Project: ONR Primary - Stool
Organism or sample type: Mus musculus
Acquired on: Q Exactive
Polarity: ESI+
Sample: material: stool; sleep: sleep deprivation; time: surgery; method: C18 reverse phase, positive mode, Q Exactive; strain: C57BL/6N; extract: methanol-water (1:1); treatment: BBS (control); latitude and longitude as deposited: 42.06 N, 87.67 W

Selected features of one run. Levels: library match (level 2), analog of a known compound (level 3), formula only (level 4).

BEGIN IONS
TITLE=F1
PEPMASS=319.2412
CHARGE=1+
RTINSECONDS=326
319.2417 999 C24H31+ (precursor)
277.1946 42 C21H25+ (loss of C3H6)
263.1787 74 C20H23+ (loss of C4H8)
249.1624 26
239.1788 37 C18H23+ (loss of C6H8)
237.1641 60 C18H21+ (loss of C6H10)
227.1792 26 C17H23+ (loss of C7H8)
225.1640 52 C17H21+ (loss of C7H10)
223.1481 88 C17H19+ (loss of C7H12)
211.1480 73 C16H19+ (loss of C8H12)
209.1326 107 C16H17+ (loss of C8H14)
195.1167 29 C15H15+ (loss of C9H16)
171.1165 73 C13H15+ (loss of C11H16)
119.0855 67 C9H11+
107.0853 26 C8H11+
105.0698 31 C8H9+
95.0855 60 C7H11+
81.0699 60 C6H9+
END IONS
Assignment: Composition C24H31+; not identified further.

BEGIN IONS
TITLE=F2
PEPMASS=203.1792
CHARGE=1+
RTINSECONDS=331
203.1789 999 C15H23+ (precursor)
185.1327 104
175.1484 117 C13H19+ (loss of C2H4)
161.1330 133 C12H17+ (loss of C3H6)
159.1168 97 C12H15+ (loss of C3H8)
157.1011 93
147.1173 338 C11H15+ (loss of C4H8)
133.1011 496 C10H13+ (loss of C5H10)
121.1010 107 C9H13+ (loss of C6H10)
119.0855 406 C9H11+ (loss of C6H12)
109.1015 127 C8H13+ (loss of C7H10)
107.0859 281 C8H11+ (loss of C7H12)
105.0702 223 C8H9+ (loss of C7H14)
97.1014 95 C7H13+ (loss of C8H10)
95.0854 451 C7H11+ (loss of C8H12)
93.0705 93 C7H9+ (loss of C8H14)
81.0701 137 C6H9+ (loss of C9H14)
67.0547 101 C5H7+ (loss of C10H16)
END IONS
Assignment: Composition C15H23+; not identified further.

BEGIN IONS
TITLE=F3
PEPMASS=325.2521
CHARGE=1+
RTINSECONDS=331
325.2522 999 C23H33O+ (precursor)
307.2414 264 C23H31+ (loss of H2O)
215.1791 107 C16H23+ (loss of C7H10O)
213.1637 100 C16H21+ (loss of C7H12O)
211.1475 65 C16H19+ (loss of C7H14O)
199.1481 120 C15H19+ (loss of C8H14O)
197.1323 73 C15H17+ (loss of C8H16O)
165.1272 87 C11H17O+ (loss of C12H16)
161.1324 97 C12H17+ (loss of C11H16O)
159.1167 99 C12H15+ (loss of C11H18O)
147.1167 914 C11H15+ (loss of C12H18O)
145.1011 343 C11H13+ (loss of C12H20O)
133.1012 59 C10H13+ (loss of C13H20O)
119.0854 75 C9H11+
109.1012 59 C8H13+
107.0855 83 C8H11+
105.0699 101 C8H9+
95.0856 63 C7H11+
END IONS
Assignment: Composition C23H33O+; not identified further.

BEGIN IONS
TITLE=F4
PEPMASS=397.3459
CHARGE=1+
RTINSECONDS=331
397.3490 248 C28H45O+ (precursor)
377.2605 63
255.2116 246 C19H27+ (loss of C9H18O)
241.1950 84 C18H25+ (loss of C10H20O)
163.1483 64 C12H19+
161.1330 67 C12H17+
159.1172 104 C12H15+
149.1327 74 C11H17+
147.1178 60
133.1018 74 C10H13+
121.1016 99 C9H13+
119.0855 999 C9H11+
109.1013 111 C8H13+
107.0858 217 C8H11+
95.0857 270 C7H11+
83.0859 125 C6H11+
81.0702 82 C6H9+
69.0704 76 C5H9+
END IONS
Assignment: Composition C28H45O+; not identified further. Class: Steroids and steroid derivatives.

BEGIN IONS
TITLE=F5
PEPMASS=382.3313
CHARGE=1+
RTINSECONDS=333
382.3313 999 C23H44NO3+ (precursor)
109.1008 28 C8H13+
104.1069 307 C5H14NO+
102.0913 474 C5H12NO+
95.0854 81 C7H11+
81.0701 104 C6H9+
67.0546 59 C5H7+
END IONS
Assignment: Composition C23H44NO3+; not identified further. Class: Fatty Acyls.

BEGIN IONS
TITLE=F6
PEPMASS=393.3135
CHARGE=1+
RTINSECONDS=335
393.3152 999 C28H41O+ (precursor)
335.3026 251
201.1647 139
187.1486 457 C14H19+
177.1640 120 C13H21+
173.1330 131 C13H17+
163.1482 140 C12H19+
161.1329 137 C12H17+
159.1170 127 C12H15+
149.1329 295 C11H17+
145.1013 124 C11H13+
126.0529 297
121.1014 140 C9H13+
109.1018 165 C8H13+
107.0856 152 C8H11+
105.0704 120 C8H9+
95.0859 390 C7H11+
81.0703 290 C6H9+
END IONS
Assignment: Composition C28H41O+; not identified further.

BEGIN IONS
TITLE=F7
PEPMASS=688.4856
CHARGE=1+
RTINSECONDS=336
131.0701 999 C6H11O3+
103.0756 166 C5H11O2+
59.0496 865 C3H7O+
END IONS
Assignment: Ion C33H70NO13+, likely [M+NH4]+ of C33H66O13; structure open. Class: Organooxygen compounds.
Ranked candidates for C33H66O13 [M+NH4]+: CC(O)COC(C)COC(C)COC(C)COC(C)COC(C)COC(C)COC(C)COC(C)COC(C)COC(C)C(=O)O (in silico): 0.10; CC(O)COC(C)COC(C)COC(C)COC(C)COC(C)COC(C)COC(C)COC(C)COC(C)COCCC(=O)O: 0.08; something else: 0.82

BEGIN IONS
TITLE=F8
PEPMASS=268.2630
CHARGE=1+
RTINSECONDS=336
268.2630 999 C17H34NO+ (precursor)
250.2528 133 C17H32N+ (loss of H2O)
238.2536 158 C16H32N+ (loss of CH2O)
109.1011 34 C8H13+ (loss of C9H21NO)
107.0851 29 C8H11+ (loss of C9H23NO)
97.1011 76 C7H13+ (loss of C10H21NO)
95.0854 147 C7H11+ (loss of C10H23NO)
93.0703 21 C7H9+ (loss of C10H25NO)
83.0856 88 C6H11+ (loss of C11H23NO)
82.0651 30 C5H8N+ (loss of C12H26O)
81.0699 126 C6H9+ (loss of C11H25NO)
79.0542 30 C6H7+ (loss of C11H27NO)
71.0858 78 C5H11+ (loss of C12H23NO)
69.0701 133 C5H9+ (loss of C12H25NO)
67.0544 38 C5H7+
57.0702 76 C4H9+
56.0498 111 C3H6N+
55.0547 79 C4H7+
END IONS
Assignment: Composition C17H34NO+; not identified further.

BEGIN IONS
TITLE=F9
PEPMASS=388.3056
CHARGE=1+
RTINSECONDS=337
388.3057 463 C21H42NO5+ (precursor)
370.2953 173 C21H40NO4+ (loss of H2O)
342.3017 75
324.2884 124 C20H38NO2+ (loss of CH2O2 + H2O)
132.0654 999 C5H10NO3+
123.0442 78 C7H7O2+
104.0706 43 C4H10NO2+
102.0548 131 C4H8NO2+
95.0854 69 C7H11+
90.0551 106 C3H8NO2+
88.0758 149 C4H10NO+
86.0601 593 C4H8NO+
81.0700 112 C6H9+
74.0604 44 C3H8NO+
58.0656 123 C3H8N+
END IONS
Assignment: Ion C21H42NO5+, likely [M+H]+ of C21H41NO5; structure open.

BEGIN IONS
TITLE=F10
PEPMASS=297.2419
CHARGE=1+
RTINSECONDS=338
279.2316 999 C18H31O2+ (loss of H2O)
261.2214 315 C18H29O+ (loss of 2 H2O)
243.2103 237 C18H27+ (loss of 3 H2O)
165.1273 244 C11H17O+ (loss of C7H16O2)
147.1168 636 C11H15+ (loss of C7H18O3)
135.1167 319 C10H15+ (loss of C8H18O3)
121.1012 391 C9H13+ (loss of C9H20O3)
109.1012 380 C8H13+ (loss of C10H20O3)
107.0853 264 C8H11+ (loss of C10H22O3)
99.0804 977 C6H11O+ (loss of C12H22O2)
97.1013 327 C7H13+
95.0854 712 C7H11+
93.0698 340 C7H9+
83.0856 244 C6H11+
81.0700 771 C6H9+
71.0858 977 C5H11+
69.0702 295 C5H9+
67.0546 402 C5H7+
END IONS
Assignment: Composition C18H33O3+; not identified further.

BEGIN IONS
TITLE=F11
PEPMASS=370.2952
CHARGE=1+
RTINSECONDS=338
370.2953 419 C21H40NO4+ (precursor)
311.2212 41 C18H31O4+ (loss of C3H9N)
85.0285 999 C4H5O2+
60.0812 116 C3H10N+
END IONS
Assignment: Composition C21H40NO4+; not identified further. Class: Fatty Acyls.

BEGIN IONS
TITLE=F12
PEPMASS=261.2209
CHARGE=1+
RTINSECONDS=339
261.2209 999 C18H29O+ (precursor)
243.2105 372 C18H27+ (loss of H2O)
173.1328 170 C13H17+ (loss of C5H12O)
161.1325 137 C12H17+ (loss of C6H12O)
147.1167 286 C11H15+ (loss of C7H14O)
135.1166 248 C10H15+ (loss of C8H14O)
133.1010 121 C10H13+ (loss of C8H16O)
131.0856 146 C10H11+ (loss of C8H18O)
121.1012 290 C9H13+ (loss of C9H16O)
119.0856 68 C9H11+ (loss of C9H18O)
107.0856 197 C8H11+ (loss of C10H18O)
105.0701 116 C8H9+ (loss of C10H20O)
95.0855 209 C7H11+ (loss of C11H18O)
93.0698 237 C7H9+ (loss of C11H20O)
81.0700 161 C6H9+ (loss of C12H20O)
79.0544 125 C6H7+ (loss of C12H22O)
71.0858 132 C5H11+ (loss of C13H18O)
67.0546 132 C5H7+ (loss of C13H22O)
END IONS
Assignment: Composition C18H29O+; not identified further.

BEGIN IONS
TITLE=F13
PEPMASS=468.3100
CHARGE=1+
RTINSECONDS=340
468.3061 178 C22H47NO7P+ (precursor)
450.2957 54
415.3210 43
184.0733 999 C5H15NO4P+
173.1322 42
147.1169 40
109.1012 42
107.0853 41
104.1069 866 C5H14NO+
95.0856 53
93.0698 48
86.0965 186 C5H12N+
60.0812 42 C3H10N+
END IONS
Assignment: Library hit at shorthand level: LPC 14:0 | C22H47NO7P | [M]+. Compound class: lysophosphatidylcholine.

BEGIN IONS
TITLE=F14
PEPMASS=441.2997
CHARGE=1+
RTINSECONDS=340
441.2938 999
300.2605 253
299.2577 448
187.1481 287 C14H19+
173.1322 410 C13H17+
161.1322 341 C12H17+
159.1169 387 C12H15+
149.0960 676 C10H13O+
147.1163 280 C11H15+
145.1012 372 C11H13+
133.1011 318 C10H13+
121.1011 421 C9H13+
119.0855 301 C9H11+
109.1012 431 C8H13+
107.0854 338 C8H11+
95.0855 554 C7H11+
81.0700 410 C6H9+
69.0702 254 C5H9+
END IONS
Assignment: Level 3: related to the [M+H]+ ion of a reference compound, CC1(C(=O)O)CCC2(C)CCC3(C)C(=C2C1)CC(=O)C1C2(C)CCC(=O)C(C)(C)C2CCC13C, with -C2H4 (-28.0313 Da). (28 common, 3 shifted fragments) Likely C28H40O4, observed as [M+H]+. The formula is firmer than the structure.

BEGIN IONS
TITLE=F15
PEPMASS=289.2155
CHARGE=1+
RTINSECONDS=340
289.2154 999 C19H29O2+ (precursor)
271.2055 291 C19H27O+ (loss of H2O)
270.2794 183
253.1944 352 C19H25+ (loss of 2 H2O)
173.1328 121 C13H17+ (loss of C6H12O2)
161.1325 142 C12H17+ (loss of C7H12O2)
159.1170 154 C12H15+ (loss of C7H14O2)
157.1013 145 C12H13+ (loss of C7H16O2)
147.1169 225 C11H15+ (loss of C8H14O2)
145.1011 105 C11H13+ (loss of C8H16O2)
133.1011 143 C10H13+ (loss of C9H16O2)
121.1011 137 C9H13+ (loss of C10H16O2)
109.1011 146 C8H13+ (loss of C11H16O2)
107.0853 126 C8H11+ (loss of C11H18O2)
95.0855 153 C7H11+ (loss of C12H18O2)
93.0697 103 C7H9+ (loss of C12H20O2)
81.0700 200 C6H9+
60.0449 205
END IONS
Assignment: Composition C19H29O2+; not identified further.

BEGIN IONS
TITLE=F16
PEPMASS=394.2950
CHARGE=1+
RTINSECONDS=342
394.2949 999 C23H40NO4+ (precursor)
191.1790 52 C14H23+
135.1168 48 C10H15+
121.1010 64 C9H13+
109.1010 65 C8H13+
107.0856 114 C8H11+
96.0443 767 C5H6NO+
95.0855 120 C7H11+
93.0697 113 C7H9+
85.0285 734 C4H5O2+
81.0700 107 C6H9+
79.0541 54 C6H7+
69.0701 57 C5H9+
67.0546 88 C5H7+
60.0813 134 C3H10N+
END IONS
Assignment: Ion formula probably C23H40NO4+.

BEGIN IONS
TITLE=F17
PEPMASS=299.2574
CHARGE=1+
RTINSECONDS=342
299.2575 999 C18H35O3+ (precursor)
253.1953 309
211.1481 112
155.0853 103
137.1324 93 C10H17+ (loss of C8H18O3)
123.1165 126 C9H15+ (loss of C9H20O3)
109.1010 216 C8H13+ (loss of C10H22O3)
97.1011 156 C7H13+
95.0855 480 C7H11+
85.1012 282 C6H13+
83.0857 218 C6H11+
81.0700 358 C6H9+
71.0858 548 C5H11+
69.0702 277 C5H9+
67.0545 145 C5H7+
57.0703 546 C4H9+
57.0339 241 C3H5O+
55.0547 93 C4H7+
END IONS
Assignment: Composition C18H35O3+; not identified further. Class: Glycerolipids.

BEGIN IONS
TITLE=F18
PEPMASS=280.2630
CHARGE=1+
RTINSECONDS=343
280.2644 297 C18H34NO+ (precursor)
149.1331 79 C11H17+ (loss of C7H17NO)
121.1010 140 C9H13+ (loss of C9H21NO)
113.0960 156 C7H13O+ (loss of C11H21N)
109.1011 388 C8H13+ (loss of C10H21NO)
107.0856 315 C8H11+ (loss of C10H23NO)
96.0888 151
95.0856 747 C7H11+ (loss of C11H23NO)
93.0700 241 C7H9+ (loss of C11H25NO)
85.1013 156 C6H13+ (loss of C12H21NO)
83.0856 84 C6H11+ (loss of C12H23NO)
82.0735 113
81.0699 999 C6H9+ (loss of C12H25NO)
79.0545 133 C6H7+
71.0857 102 C5H11+
69.0701 356 C5H9+
67.0545 780 C5H7+
55.0548 112 C4H7+
END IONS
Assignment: Composition C18H34NO+; not identified further. Class: Fatty Acyls.

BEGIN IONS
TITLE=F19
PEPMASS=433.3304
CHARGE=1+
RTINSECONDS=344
433.3344 164 C27H45O4+ (precursor)
415.3217 260
357.2779 136
290.2184 63
274.2240 102
273.2209 999 C19H29O+ (loss of C8H16O3)
256.2137 93
255.2105 802 C19H27+ (loss of C8H18O4)
198.1128 62
173.1324 95 C13H17+
161.1321 97 C12H17+
159.1169 97 C12H15+
147.1167 147 C11H15+
145.1012 67 C11H13+
121.1010 90 C9H13+
95.0855 106 C7H11+
85.0648 101 C5H9O+
81.0701 64 C6H9+
END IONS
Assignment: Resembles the [M+H]+ spectrum of Tigogenin (CC1CCC2(OC1)OC1CC3C4CCC5CC(O)CCC5(C)C4CCC3(C)C1C2C, m/z 417.3363); the precursor differs by +O. (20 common, 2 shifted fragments) Formula C27H44O4, [M+H]+. The formula is firmer than the structure.

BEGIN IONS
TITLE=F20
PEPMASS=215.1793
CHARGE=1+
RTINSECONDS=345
215.1795 999 C16H23+ (precursor)
187.1481 36 C14H19+ (loss of C2H4)
173.1325 81 C13H17+ (loss of C3H6)
159.1168 169 C12H15+ (loss of C4H8)
147.1167 42 C11H15+ (loss of C5H8)
145.1011 118 C11H13+ (loss of C5H10)
135.1167 32 C10H15+ (loss of C6H8)
133.1011 153 C10H13+ (loss of C6H10)
131.0855 48 C10H11+ (loss of C6H12)
121.1011 94 C9H13+ (loss of C7H10)
119.0855 117 C9H11+ (loss of C7H12)
109.1012 48 C8H13+ (loss of C8H10)
107.0855 98 C8H11+ (loss of C8H12)
105.0699 105 C8H9+ (loss of C8H14)
95.0855 98 C7H11+ (loss of C9H12)
93.0699 49 C7H9+ (loss of C9H14)
81.0700 51 C6H9+ (loss of C10H14)
67.0546 21 C5H7+ (loss of C11H16)
END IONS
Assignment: Composition C16H23+; not identified further.
